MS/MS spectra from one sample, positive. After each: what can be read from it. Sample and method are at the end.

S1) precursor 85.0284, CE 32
{"moz": [55.0183, 56.9652, 57.0337, 67.0546, 71.0731, 71.9518, 85.0285], "int": [1, 2, 15, 1, 2, 9, 100], "assignment": ["C3H3O+ loss of CH2O", "", "C3H5O+ loss of CO", "", "", "", "precursor"]}
What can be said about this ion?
Ion formula C4H5O2+; adduct and structure open. Possibly formed in the source. Confidence 0.99. Retention 58 s.

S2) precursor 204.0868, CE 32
{"moz": [60.0810, 85.0285, 144.1022, 145.0498], "int": [13, 100, 5, 25], "assignment": ["C3H10N+ loss of C5H4O5", "C4H5O2+ loss of C4H9NO3", "", "C6H9O4+ loss of C2H5NO"]}
What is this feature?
Ion formula C8H14NO5+; adduct and structure open. Confidence 0.92. Retention 59 s.

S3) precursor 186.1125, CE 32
{"moz": [74.0601, 95.0493, 113.0597, 122.0974, 126.0588, 126.0915, 138.0546, 140.0820, 144.0653, 150.0917, 168.1021, 186.1133], "int": [1, 1, 1, 1, 1, 8, 2, 1, 1, 1, 10, 100], "assignment": ["C3H8NO+ loss of C6H8O2", "C6H7O+ loss of C3H9NO2", "C6H9O2+ loss of C3H7NO", "C8H12N+ loss of CH2O2 + H2O", "", "C7H12NO+ loss of C2H4O2", "C7H8NO2+ loss of C2H8O", "", "C6H10NO3+ loss of C3H6", "C9H12NO+ loss of 2 H2O", "C9H14NO2+ loss of H2O", "precursor"]}
What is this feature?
Ion formula C9H16NO3+; adduct and structure open. Confidence 1.00. Retention 59 s.

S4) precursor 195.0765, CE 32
{"moz": [70.0653, 125.0711, 153.0660, 195.0766], "int": [4, 100, 28, 81], "assignment": ["", "C6H9N2O+ loss of C3H2O2", "C7H9N2O2+ loss of C2H2O", "precursor"]}
Annotation?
Ion formula C9H11N2O3+; adduct and structure open. Possibly formed in the source. Confidence 1.00. Retention 59 s.

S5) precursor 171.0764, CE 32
{"moz": [70.0652, 114.0551, 125.0711, 126.0553, 127.0860, 143.0820, 171.0766], "int": [17, 2, 100, 4, 2, 2, 12], "assignment": ["C4H8N+ loss of C3H3NO3", "", "C6H9N2O+ loss of CH2O2", "", "", "", "precursor"]}
Annotation?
Ion formula C7H11N2O3+; adduct and structure open. Likely class: Carboxylic acids and derivatives. Confidence 1.00. Retention 60 s.

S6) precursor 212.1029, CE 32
{"moz": [70.0651, 120.0122, 125.0710, 153.0658, 171.0762, 195.0765, 196.0604, 212.1016], "int": [2, 2, 24, 9, 1, 100, 3, 3], "assignment": ["", "", "C6H9N2O+ loss of C3H5NO2", "C7H9N2O2+ loss of C2H5NO", "", "C9H11N2O3+ loss of NH3", "", "precursor"]}
Which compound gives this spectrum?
C9H14N3O3+; most likely C9H13N3O3 as [M+H]+. No structure assigned. Likely class: Carboxylic acids and derivatives. Confidence 0.94. Retention 60 s.
Possible structures for C9H13N3O3 [M+H]+ (probability): NC(=O)CC1NC(=O)C2CCCN2C1=O (in silico), p=21%; not listed, p=79%

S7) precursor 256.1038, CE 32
{"moz": [70.0652, 84.0439, 84.0807, 110.0274, 110.0717, 113.0448, 121.0279, 140.0566, 150.0559, 151.0384, 152.0577, 154.0724, 163.0617, 164.0562, 165.0645, 166.0434, 166.0727, 167.0336, 168.0883, 178.0744, 179.0409, 179.0802, 179.1161, 180.0877, 191.0823, 192.0884, 195.0753, 196.0838, 197.0430, 208.0829, 220.0378, 220.0832, 235.8017, 238.0935, 256.1035], "int": [2, 4, 1, 3, 4, 1, 6, 2, 1, 1, 2, 2, 2, 4, 96, 2, 20, 1, 8, 6, 1, 31, 1, 6, 1, 28, 8, 17, 2, 86, 1, 15, 1, 98, 100], "assignment": ["", "", "", "", "C5H8N3+ loss of C4H6N2O4", "", "", "", "", "", "", "", "", "C6H6N5O+ loss of C3H8O3", "C6H7N5O+•", "", "C6H8N5O+ loss of C3H6O3", "", "C6H10N5O+ loss of C3H4O3", "", "", "C7H9N5O+•", "", "C7H10N5O+ loss of C2H4O3", "", "C8H10N5O+ loss of CH2O2 + H2O", "", "C7H10N5O2+ loss of C2H4O2", "", "C8H10N5O2+ loss of CH4O2", "", "C9H10N5O2+ loss of 2 H2O", "", "C9H12N5O3+ loss of H2O", "precursor"]}
Annotation?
C9H14N5O4+; most likely C9H13N5O4 as [M+H]+. No structure assigned. Likely class: Pteridines and derivatives. Confidence 1.00. Retention 60 s.
Possible structures for C9H13N5O4 [M+H]+ (probability): 7,8-Dihydroneopterin, N=c1nc(O)c2c([nH]1)NCC(C(O)C(O)CO)=N2, p=20%; Nc1nc2c(c(=O)[nH]1)NCC(C(O)C(O)CO)=N2, p=6%; not listed, p=74%

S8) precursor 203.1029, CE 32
{"moz": [56.0498, 58.0654, 60.0445, 60.0809, 70.0651, 72.0809, 74.0600, 84.0444, 84.0806, 85.0285, 100.0757, 101.0711, 102.0550, 112.0758, 112.1119, 114.0553, 114.0915, 116.0706, 119.0812, 124.0765, 125.1081, 126.0555, 126.0914, 129.1387, 140.0707, 141.0662, 142.0867, 143.1179, 144.1029, 145.0494, 158.0811, 159.0764, 168.0653, 185.0928, 185.1289, 203.1018], "int": [13, 11, 13, 10, 8, 6, 29, 27, 10, 86, 94, 37, 25, 21, 23, 4, 33, 64, 7, 7, 5, 5, 10, 33, 100, 10, 5, 39, 7, 16, 13, 8, 22, 19, 6, 44], "assignment": ["C3H6N+ loss of C5H9NO4", "C3H8N+ loss of C5H7NO4", "C2H6NO+ loss of C6H9NO3", "C3H10N+ loss of C5H5NO4", "C4H8N+ loss of C4H7NO4", "C4H10N+ loss of C4H5NO4", "C3H8NO+ loss of C5H7NO3", "C4H6NO+ loss of C4H9NO3", "C5H10N+ loss of C3H5NO4", "C4H5O2+ loss of C4H10N2O2", "C5H10NO+ loss of C3H5NO3", "C4H9N2O+ loss of C4H6O3", "C4H8NO2+ loss of C4H7NO2", "C6H10NO+ loss of C2H5NO3", "C7H14N+ loss of CHNO4", "C5H8NO2+ loss of C3H7NO2", "C6H12NO+ loss of C2H3NO3", "C5H10NO2+ loss of C3H5NO2", "C4H11N2O2+ loss of C4H4O2", "C7H10NO+ loss of CH5NO3", "C7H13N2+ loss of CH2O4", "C6H8NO2+ loss of C2H7NO2", "C7H12NO+ loss of CH3NO3", "", "C7H10NO2+ loss of CH5NO2", "C6H9N2O2+ loss of C2H6O2", "C7H12NO2+ loss of CH3NO2", "", "C7H14NO2+ loss of CHNO2", "C6H9O4+ loss of C2H6N2", "C7H12NO3+ loss of CH3NO", "C6H11N2O3+ loss of C2H4O", "C8H10NO3+ loss of H2O + NH3", "C8H13N2O3+ loss of H2O", "", "precursor"]}
Identity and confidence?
Ion formula C8H15N2O4+; adduct and structure open. Confidence 0.90. Retention 61 s.

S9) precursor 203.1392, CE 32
{"moz": [56.0498, 58.0655, 60.0448, 60.0811, 70.0652, 72.0446, 72.0811, 74.0601, 84.0444, 84.0811, 85.0285, 100.0758, 101.0710, 102.0552, 112.0396, 112.0757, 112.1122, 114.0552, 114.0914, 116.0706, 119.0816, 124.0757, 126.0554, 126.0911, 129.1389, 140.0707, 141.0665, 142.0864, 143.1180, 144.1026, 145.0498, 158.0815, 159.0764, 168.0655, 185.0926, 203.1403], "int": [14, 9, 12, 12, 10, 5, 6, 31, 28, 11, 100, 93, 37, 24, 5, 19, 24, 4, 34, 64, 7, 9, 5, 12, 35, 98, 7, 5, 42, 9, 20, 13, 9, 24, 16, 96], "assignment": ["C3H6N+ loss of C6H13NO3", "C3H8N+ loss of C6H11NO3", "C2H6NO+ loss of C7H13NO2", "C3H10N+ loss of C6H9NO3", "C4H8N+ loss of C5H11NO3", "C3H6NO+ loss of C6H13NO2", "C4H10N+ loss of C5H9NO3", "C3H8NO+ loss of C6H11NO2", "C4H6NO+ loss of C5H13NO2", "C5H10N+ loss of C4H9NO3", "C4H5O2+ loss of C5H14N2O", "C5H10NO+ loss of C4H9NO2", "C4H9N2O+ loss of C5H10O2", "C4H8NO2+ loss of C5H11NO", "", "C6H10NO+ loss of C3H9NO2", "C7H14N+ loss of C2H5NO3", "C5H8NO2+ loss of C4H11NO", "C6H12NO+ loss of C3H7NO2", "C5H10NO2+ loss of C4H9NO", "C4H11N2O2+ loss of C5H8O", "C7H10NO+ loss of C2H9NO2", "C6H8NO2+ loss of C3H11NO", "C7H12NO+ loss of C2H7NO2", "C7H17N2+ loss of C2H2O3", "C7H10NO2+ loss of C2H9NO", "C6H9N2O2+ loss of C3H10O", "C7H12NO2+ loss of C2H7NO", "C7H15N2O+ loss of C2H4O2", "C7H14NO2+ loss of C2H5NO", "", "C7H12NO3+ loss of C2H7N", "C6H11N2O3+ loss of C3H8", "", "", "precursor"]}
What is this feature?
Ion formula C9H19N2O3+; adduct and structure open. Confidence 0.93. Retention 61 s.

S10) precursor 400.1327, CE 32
{"moz": [84.0440, 84.0806, 96.0419, 100.0264, 110.0707, 124.0378, 142.0477, 152.0318, 170.0425, 180.0274, 181.0579, 192.0269, 209.0533, 227.0633, 236.0528, 253.0795, 271.0898, 299.0851, 312.0992, 321.0702, 338.0976, 356.1067, 382.1199, 400.1325], "int": [1, 1, 2, 1, 1, 1, 2, 5, 6, 2, 1, 3, 4, 10, 5, 12, 18, 1, 1, 2, 1, 20, 1, 100], "assignment": ["C4H6NO+", "C5H10N+", "C3H7NNaO+", "", "C5H8N3+", "", "C4H9NNaO3+", "C5H7NNaO3+", "C5H9NNaO4+", "C6H7NNaO4+", "C6H10N2NaO3+", "C7H7NNaO4+", "C7H10N2NaO4+ loss of C7H13NO5", "C7H12N2NaO5+ loss of C7H11NO4", "C9H11NNaO5+ loss of C5H12N2O4", "C9H14N2NaO5+ loss of C5H9NO4", "C9H16N2NaO6+ loss of C5H7NO3", "C10H16N2NaO7+ loss of C4H7NO2", "", "", "", "C12H19N3NaO8+ loss of C2H4O", "", "precursor"]}
Which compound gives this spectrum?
C14H23N3NaO9+; most likely C14H23N3O9 as [M+Na]+. No structure assigned. Confidence 0.99. Retention 61 s.
Possible structures for C14H23N3O9 [M+Na]+ (probability): Thr-Glu-Glu, CC(O)C(N)C(=O)NC(CCC(=O)O)C(=O)NC(CCC(=O)O)C(=O)O, p=44%; not listed, p=56%

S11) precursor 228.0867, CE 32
{"moz": [55.9348, 84.0446, 84.0808, 140.0709, 164.0707, 168.1015, 173.9849, 182.0818, 183.9125, 192.0651, 201.9232, 210.0409, 210.0760, 213.9218, 228.0857], "int": [1, 2, 1, 15, 46, 1, 1, 9, 14, 5, 4, 2, 100, 3, 98], "assignment": ["", "", "", "C7H10NO2+ loss of C3H4O3", "C9H10NO2+ loss of CH2O2 + H2O", "", "", "C9H12NO3+ loss of CH2O2", "", "C10H10NO3+ loss of 2 H2O", "", "", "C10H12NO4+ loss of H2O", "", "precursor"]}
What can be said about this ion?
C10H14NO5+; most likely C10H13NO5 as [M+H]+. No structure assigned. Confidence 0.86. Retention 62 s.

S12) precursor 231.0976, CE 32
{"moz": [56.0498, 58.0655, 70.0653, 74.0601, 84.0445, 85.0281, 87.0551, 101.0709, 102.0551, 112.0755, 116.0705, 117.0739, 119.0817, 124.0751, 125.0708, 126.0747, 140.0706, 141.0655, 142.0860, 158.0813, 159.0774, 167.0820, 168.0654, 170.0440, 170.9148, 171.0762, 172.0795, 185.0919, 186.0760, 196.0816, 197.0638, 202.9863, 203.1026, 213.1075, 214.0902, 231.1000], "int": [9, 6, 7, 64, 25, 6, 5, 30, 37, 10, 16, 15, 5, 5, 5, 7, 89, 8, 3, 13, 13, 5, 38, 11, 6, 10, 30, 24, 6, 37, 95, 5, 100, 8, 37, 11], "assignment": ["C3H6N+ loss of C6H9NO5", "C3H8N+ loss of C6H7NO5", "C4H8N+ loss of C5H7NO5", "C3H8NO+ loss of C6H7NO4", "C4H6NO+ loss of C5H9NO4", "C4H5O2+ loss of C5H10N2O3", "C3H7N2O+ loss of C6H8O4", "C4H9N2O+ loss of C5H6O4", "C4H8NO2+ loss of C5H7NO3", "C6H10NO+ loss of C3H5NO4", "C5H10NO2+ loss of C4H5NO3", "", "C4H11N2O2+ loss of C5H4O3", "C7H10NO+ loss of C2H5NO4", "C6H9N2O+ loss of C3H6O4", "", "C7H10NO2+ loss of C2H5NO3", "C6H9N2O2+ loss of C3H6O3", "", "C7H12NO3+ loss of C2H3NO2", "C6H11N2O3+ loss of C3H4O2", "C8H11N2O2+ loss of CH2O2 + H2O", "C8H10NO3+ loss of CH5NO2", "C7H8NO4+ loss of C2H7NO", "", "C7H11N2O3+ loss of C2H4O2", "", "C8H13N2O3+ loss of CH2O2", "C8H12NO4+ loss of CH3NO", "", "", "", "C8H15N2O4+ loss of CO", "", "", "precursor"]}
What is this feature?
Ion formula C9H15N2O5+; adduct and structure open. Confidence 1.00. Retention 62 s.

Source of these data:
Organism or sample type: Homo sapiens
Instrument: Thermo Q Exactive HF-X Orbitrap
Sample metadata: birth outcome: Not-live birth; clinical group: normal semen quality; material: seminal plasma; seminal quality: NSQ; chromatography: Reversed phase; Acquity UPLC HSS T3 C18 (100 x 2.1mm, 1.8um)
Project: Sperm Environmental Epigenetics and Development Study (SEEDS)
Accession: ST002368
